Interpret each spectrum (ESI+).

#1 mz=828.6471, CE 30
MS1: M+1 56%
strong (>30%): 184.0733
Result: Ion formula probably C47H91NO8P+. tR 994 s.
Peak assignments: m/z 184.0733 C5H15NO4P+

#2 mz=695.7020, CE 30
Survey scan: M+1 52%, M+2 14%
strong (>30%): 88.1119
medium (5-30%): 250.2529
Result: Best formula C44H90N2O3 as [M+H]+; not identified further. tR 1066 s.
Peak assignments: m/z 88.1119 C5H14N+; m/z 250.2529 C17H32N+

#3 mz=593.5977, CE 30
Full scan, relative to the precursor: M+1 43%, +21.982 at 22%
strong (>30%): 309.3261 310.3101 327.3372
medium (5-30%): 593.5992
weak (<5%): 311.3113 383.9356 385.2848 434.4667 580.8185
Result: The ion is C38H77N2O2+. Class: Fatty Acyls. (p = 1.00). tR 1080 s.
Peak assignments: m/z 309.3261 C20H41N2+; m/z 310.3101 C20H40NO+; m/z 327.3372 C20H43N2O+; m/z 593.5992 precursor

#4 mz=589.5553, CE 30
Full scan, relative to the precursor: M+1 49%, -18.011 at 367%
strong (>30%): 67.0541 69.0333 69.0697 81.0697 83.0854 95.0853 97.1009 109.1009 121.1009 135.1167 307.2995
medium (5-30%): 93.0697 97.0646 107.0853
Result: Ion formula probably C39H73O3+. (p = 0.89). tR 997 s.
Peak assignments: m/z 67.0541 C5H7+; m/z 69.0333 C4H5O+; m/z 69.0697 C5H9+; m/z 81.0697 C6H9+; m/z 83.0854 C6H11+; m/z 93.0697 C7H9+; m/z 95.0853 C7H11+; m/z 97.0646 C6H9O+; m/z 97.1009 C7H13+; m/z 107.0853 C8H11+; m/z 109.1009 C8H13+; m/z 121.1009 C9H13+; m/z 135.1167 C10H15+; m/z 307.2995 C21H39O+

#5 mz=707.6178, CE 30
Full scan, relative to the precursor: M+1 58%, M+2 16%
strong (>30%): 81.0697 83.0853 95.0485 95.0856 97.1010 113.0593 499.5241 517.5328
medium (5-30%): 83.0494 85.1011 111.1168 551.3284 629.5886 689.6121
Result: The ion is C44H83O6+. (p = 0.96). tR 1034 s.
Peak assignments: m/z 81.0697 C6H9+; m/z 83.0494 C5H7O+; m/z 83.0853 C6H11+; m/z 85.1011 C6H13+; m/z 95.0485 C6H7O+; m/z 95.0856 C7H11+; m/z 97.1010 C7H13+; m/z 111.1168 C8H15+; m/z 113.0593 C6H9O2+; m/z 499.5241 C36H67+; m/z 517.5328 C36H69O+ (C8H14O5 lost)

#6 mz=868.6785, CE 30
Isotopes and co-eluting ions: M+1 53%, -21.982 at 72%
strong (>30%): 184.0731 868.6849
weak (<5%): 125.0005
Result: Fragments are those of a phosphatidylcholine. Mass fits PC 42:3, C50H94NO8P, as [M+H]+. tR 1048 s.
Peak assignments: m/z 184.0731 C5H15NO4P+; m/z 868.6849 precursor

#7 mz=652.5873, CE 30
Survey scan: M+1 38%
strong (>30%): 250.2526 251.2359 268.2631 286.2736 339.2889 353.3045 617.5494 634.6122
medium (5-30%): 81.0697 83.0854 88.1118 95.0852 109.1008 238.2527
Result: The ion is C40H78NO5+. Class: Glycerolipids. (p = 1.00). tR 1075 s.
Peak assignments: m/z 81.0697 C6H9+; m/z 83.0854 C6H11+; m/z 95.0852 C7H11+; m/z 109.1008 C8H13+; m/z 238.2527 C16H32N+; m/z 250.2526 C17H32N+; m/z 251.2359 C17H31O+; m/z 268.2631 C17H34NO+; m/z 286.2736 C17H36NO2+; m/z 339.2889 C21H39O3+; m/z 353.3045 C22H41O3+; m/z 617.5494 C40H73O4+ (H2O + NH3 lost)

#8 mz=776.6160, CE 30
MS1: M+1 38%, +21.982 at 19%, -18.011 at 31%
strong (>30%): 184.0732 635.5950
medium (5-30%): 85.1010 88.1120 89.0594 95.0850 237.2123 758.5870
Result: The ion is C43H87NO8P+. (p = 0.98). tR 1083 s.
Peak assignments: m/z 85.1010 C6H13+; m/z 88.1120 C5H14N+; m/z 95.0850 C7H11+; m/z 184.0732 C5H15NO4P+; m/z 635.5950 C41H79O4+ (C2H8NO4P lost)

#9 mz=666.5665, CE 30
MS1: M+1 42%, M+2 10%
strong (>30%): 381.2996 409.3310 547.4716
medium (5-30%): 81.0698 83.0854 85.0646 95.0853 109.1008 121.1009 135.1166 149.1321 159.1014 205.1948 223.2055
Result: C40H76NO6+; most likely C40H72O6 as [M+NH4]+. No structure assigned. (p = 0.97). tR 1057 s.
Peak assignments: m/z 81.0698 C6H9+; m/z 83.0854 C6H11+; m/z 85.0646 C5H9O+; m/z 95.0853 C7H11+; m/z 109.1008 C8H13+; m/z 121.1009 C9H13+; m/z 135.1166 C10H15+; m/z 149.1321 C11H17+; m/z 159.1014 C8H15O3+; m/z 205.1948 C15H25+; m/z 223.2055 C15H27O+; m/z 381.2996 C23H41O4+; m/z 409.3310 C25H45O4+; m/z 547.4716 C35H63O4+ (C5H13NO2 lost)

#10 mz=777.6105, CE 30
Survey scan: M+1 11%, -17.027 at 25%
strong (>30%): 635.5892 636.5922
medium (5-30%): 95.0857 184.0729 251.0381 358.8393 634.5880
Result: The ion is C42H86N2O8P+. This ion alone may not settle the call. (p = 0.91). tR 1031 s.
Peak assignments: m/z 95.0857 C7H11+; m/z 184.0729 C5H15NO4P+; m/z 634.5880 C37H81NO4P+ (C5H5NO4 lost); m/z 636.5922 C40H78NO4+ (C2H8NO4P lost)

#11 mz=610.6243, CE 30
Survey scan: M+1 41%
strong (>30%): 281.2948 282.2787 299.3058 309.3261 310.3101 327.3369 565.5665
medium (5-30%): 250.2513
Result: Formula C38H79N3O2 ([M+H]+), rings plus double bonds: 1. No structure assigned. tR 1003 s.
Peak assignments: m/z 281.2948 C18H37N2+; m/z 282.2787 C18H36NO+; m/z 299.3058 C18H39N2O+; m/z 309.3261 C20H41N2+; m/z 310.3101 C20H40NO+; m/z 327.3369 C20H43N2O+; m/z 565.5665 C36H73N2O2+ (C2H7N lost)

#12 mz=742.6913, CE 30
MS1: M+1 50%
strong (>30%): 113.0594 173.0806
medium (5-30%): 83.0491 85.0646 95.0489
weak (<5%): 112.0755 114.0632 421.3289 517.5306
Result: Formula only (level 4): C45H88O6, [M+NH4]+. tR 1039 s.
Peak assignments: m/z 83.0491 C5H7O+; m/z 85.0646 C5H9O+; m/z 95.0489 C6H7O+; m/z 113.0594 C6H9O2+; m/z 173.0806 C8H13O4+

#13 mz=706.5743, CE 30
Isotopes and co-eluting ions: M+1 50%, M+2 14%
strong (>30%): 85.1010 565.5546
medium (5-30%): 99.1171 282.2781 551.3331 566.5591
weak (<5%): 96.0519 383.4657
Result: The ion is C39H81NO7P+. Class: Glycerophospholipids. (p = 0.96). tR 1007 s.
Peak assignments: m/z 85.1010 C6H13+; m/z 99.1171 C7H15+; m/z 282.2781 C18H36NO+; m/z 565.5546 C37H73O3+ (C2H8NO4P lost)

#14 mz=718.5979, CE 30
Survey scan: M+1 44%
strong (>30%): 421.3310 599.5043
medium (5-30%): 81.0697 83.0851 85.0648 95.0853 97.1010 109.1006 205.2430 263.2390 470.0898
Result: The ion is C44H80NO6+. Class: Glycerolipids. (p = 0.99). tR 1056 s.
Peak assignments: m/z 81.0697 C6H9+; m/z 83.0851 C6H11+; m/z 85.0648 C5H9O+; m/z 95.0853 C7H11+; m/z 97.1010 C7H13+; m/z 109.1006 C8H13+; m/z 421.3310 C26H45O4+; m/z 599.5043 C42H65NO+•

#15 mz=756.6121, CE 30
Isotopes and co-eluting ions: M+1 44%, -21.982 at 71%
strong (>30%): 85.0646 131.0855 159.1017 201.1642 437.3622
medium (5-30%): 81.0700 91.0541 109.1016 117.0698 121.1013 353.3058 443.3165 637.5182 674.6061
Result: The ion is C47H82NO6+. Class: Glycerolipids. (p = 0.98). tR 1088 s.
Peak assignments: m/z 81.0700 C6H9+; m/z 85.0646 C5H9O+; m/z 91.0541 C7H7+; m/z 109.1016 C8H13+; m/z 117.0698 C9H9+; m/z 121.1013 C9H13+; m/z 131.0855 C10H11+; m/z 159.1017 C8H15O3+; m/z 201.1642 C15H21+; m/z 437.3622 C27H49O4+; m/z 637.5182 C42H69O4+ (C5H13NO2 lost); m/z 674.6061 C43H80NO4+ (C4H2O2 lost)

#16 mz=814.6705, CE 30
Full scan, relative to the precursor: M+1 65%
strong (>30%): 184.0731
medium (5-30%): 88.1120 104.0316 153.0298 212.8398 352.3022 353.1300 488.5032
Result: Level 4: C47H93NO7P+. tR 1091 s.
Peak assignments: m/z 88.1120 C5H14N+; m/z 184.0731 C5H15NO4P+

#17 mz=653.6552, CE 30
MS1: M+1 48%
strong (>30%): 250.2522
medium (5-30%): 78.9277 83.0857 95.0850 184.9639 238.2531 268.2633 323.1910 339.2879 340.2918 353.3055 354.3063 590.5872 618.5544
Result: C41H85N2O3+; most likely C41H81NO3 as [M+NH4]+. No structure assigned. Class: Sphingolipids. (p = 0.93). tR 1066 s.
Peak assignments: m/z 83.0857 C6H11+; m/z 95.0850 C7H11+; m/z 238.2531 C16H32N+; m/z 250.2522 C17H32N+; m/z 268.2633 C17H34NO+; m/z 339.2879 C21H39O3+; m/z 590.5872 C39H76NO2+ (C2H9NO lost)

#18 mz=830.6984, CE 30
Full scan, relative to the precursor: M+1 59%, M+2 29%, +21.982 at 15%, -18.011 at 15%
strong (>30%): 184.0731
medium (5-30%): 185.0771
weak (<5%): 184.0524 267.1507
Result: ether phosphatidylcholine; PC O-40:1; C48H96NO7P; [M+H]+. tR 1065 s.
Peak assignments: m/z 184.0731 C5H15NO4P+

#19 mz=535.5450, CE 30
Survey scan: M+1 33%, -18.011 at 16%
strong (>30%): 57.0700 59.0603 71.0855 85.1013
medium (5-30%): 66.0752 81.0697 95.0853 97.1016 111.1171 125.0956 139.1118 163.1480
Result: Formula only (level 4): ion C36H71O2+; adduct uncertain. tR 1034 s.
Peak assignments: m/z 57.0700 C4H9+; m/z 71.0855 C5H11+; m/z 81.0697 C6H9+; m/z 85.1013 C6H13+; m/z 95.0853 C7H11+; m/z 97.1016 C7H13+; m/z 111.1171 C8H15+; m/z 125.0956 C8H13O+; m/z 139.1118 C9H15O+; m/z 163.1480 C12H19+

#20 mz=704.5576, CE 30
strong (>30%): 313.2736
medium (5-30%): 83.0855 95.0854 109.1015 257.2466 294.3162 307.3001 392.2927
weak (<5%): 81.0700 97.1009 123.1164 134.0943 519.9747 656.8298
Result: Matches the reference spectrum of PE O-34:1: C39H78NO7P, ion [M+H]+. tR 995 s.
Peak assignments: m/z 95.0854 C7H11+; m/z 97.1009 C7H13+; m/z 109.1015 C8H13+; m/z 123.1164 C9H15+; m/z 257.2466 C16H33O2+; m/z 313.2736 C19H37O3+; m/z 392.2927 C20H43NO4P+

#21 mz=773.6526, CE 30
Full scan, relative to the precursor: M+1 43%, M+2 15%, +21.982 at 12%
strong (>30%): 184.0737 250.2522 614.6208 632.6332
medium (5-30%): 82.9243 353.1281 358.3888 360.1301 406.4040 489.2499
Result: The ion is C44H90N2O6P+. Class: Organic phosphoric acids and derivatives. (p = 1.00). tR 1083 s.
Peak assignments: m/z 184.0737 C5H15NO4P+; m/z 250.2522 C17H32N+; m/z 406.4040 C27H52NO+; m/z 614.6208 C42H80NO+ (C2H10NO5P lost); m/z 632.6332 C42H82NO2+ (C2H8NO4P lost)

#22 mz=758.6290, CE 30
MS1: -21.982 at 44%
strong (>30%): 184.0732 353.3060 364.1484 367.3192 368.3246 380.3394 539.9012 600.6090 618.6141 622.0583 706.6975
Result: Not annotated. tR 1058 s.

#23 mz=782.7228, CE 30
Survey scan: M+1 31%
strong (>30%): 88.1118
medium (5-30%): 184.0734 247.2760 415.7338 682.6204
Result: The ion is C48H96NO6+. (p = 0.93). tR 1042 s.
Peak assignments: m/z 88.1118 C5H14N+; m/z 184.0734 C9H12O4+•

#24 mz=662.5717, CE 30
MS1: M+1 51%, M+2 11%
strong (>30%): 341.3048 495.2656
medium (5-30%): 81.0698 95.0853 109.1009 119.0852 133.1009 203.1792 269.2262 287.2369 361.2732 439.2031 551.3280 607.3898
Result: Lipid: DG 18:0_20:4 (C41H72O5, [M+NH4]+). tR 1026 s.
Peak assignments: m/z 81.0698 C6H9+; m/z 95.0853 C7H11+; m/z 109.1009 C8H13+; m/z 119.0852 C9H11+; m/z 133.1009 C10H13+; m/z 203.1792 C15H23+; m/z 269.2262 C20H29+; m/z 287.2369 C20H31O+; m/z 341.3048 C21H41O3+; m/z 361.2732 C23H37O3+

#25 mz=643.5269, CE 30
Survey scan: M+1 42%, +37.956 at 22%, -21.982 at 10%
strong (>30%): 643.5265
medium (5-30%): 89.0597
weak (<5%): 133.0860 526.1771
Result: Ion formula probably C39H72NaO5+. tR 1051 s.

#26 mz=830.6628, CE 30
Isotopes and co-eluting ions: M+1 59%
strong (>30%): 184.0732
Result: Lipid PC 39:1 (C47H92NO8P, [M+H]+); chains and positions are not fixed. (p = 0.98). tR 1045 s.
Peak assignments: m/z 184.0732 C5H15NO4P+

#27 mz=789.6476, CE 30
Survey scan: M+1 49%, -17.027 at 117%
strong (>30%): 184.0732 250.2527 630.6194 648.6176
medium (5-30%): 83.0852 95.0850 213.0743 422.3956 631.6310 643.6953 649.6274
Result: The ion is C44H90N2O7P+. This ion alone may not settle the call. (p = 0.92). tR 1057 s.
Peak assignments: m/z 83.0852 C6H11+; m/z 95.0850 C7H11+; m/z 184.0732 C5H15NO4P+; m/z 250.2527 C17H32N+

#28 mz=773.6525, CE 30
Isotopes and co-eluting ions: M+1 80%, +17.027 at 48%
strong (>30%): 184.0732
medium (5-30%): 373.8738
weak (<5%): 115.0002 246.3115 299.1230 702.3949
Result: sphingomyelin; SM 39:1;O2; C44H89N2O6P; [M+H]+. tR 1012 s.
Peak assignments: m/z 184.0732 C5H15NO4P+

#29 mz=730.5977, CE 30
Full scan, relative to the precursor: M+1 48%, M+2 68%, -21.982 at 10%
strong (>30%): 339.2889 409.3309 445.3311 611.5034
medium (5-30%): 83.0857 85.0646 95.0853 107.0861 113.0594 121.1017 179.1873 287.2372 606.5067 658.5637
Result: Ion formula probably C45H80NO6+. tR 1057 s.
Peak assignments: m/z 83.0857 C6H11+; m/z 85.0646 C5H9O+; m/z 95.0853 C7H11+; m/z 107.0861 C8H11+; m/z 113.0594 C6H9O2+; m/z 121.1017 C9H13+; m/z 287.2372 C20H31O+; m/z 339.2889 C21H39O3+; m/z 409.3309 C25H45O4+; m/z 445.3311 C28H45O4+; m/z 606.5067 C37H68NO5+ (C8H12O lost); m/z 611.5034 C40H67O4+ (C5H13NO2 lost)

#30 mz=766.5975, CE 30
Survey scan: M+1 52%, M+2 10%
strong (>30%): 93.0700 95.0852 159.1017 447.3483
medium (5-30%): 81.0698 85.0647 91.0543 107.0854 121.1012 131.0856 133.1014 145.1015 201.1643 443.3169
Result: The ion is C48H80NO6+. Class: Glycerolipids. (p = 0.99). tR 1004 s.
Peak assignments: m/z 81.0698 C6H9+; m/z 85.0647 C5H9O+; m/z 91.0543 C7H7+; m/z 93.0700 C7H9+; m/z 95.0852 C7H11+; m/z 107.0854 C8H11+; m/z 121.1012 C9H13+; m/z 131.0856 C10H11+; m/z 133.1014 C10H13+; m/z 145.1015 C11H13+; m/z 159.1017 C8H15O3+; m/z 201.1643 C15H21+; m/z 447.3483 C31H45NO+•

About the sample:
Species: Caenorhabditis elegans
Acquired on: Thermo Orbitrap ID-X Tribrid
Sample: medium: NGM plates with OP50, 51 mM NaCl; time: day 1 adult; genotype: osm-8(dr170) ptr-23(dr180) double mutant; method: positive mode lipidomics, C18; material: whole worms (day 1 adults); sample source: C.Elegans tissue
Study: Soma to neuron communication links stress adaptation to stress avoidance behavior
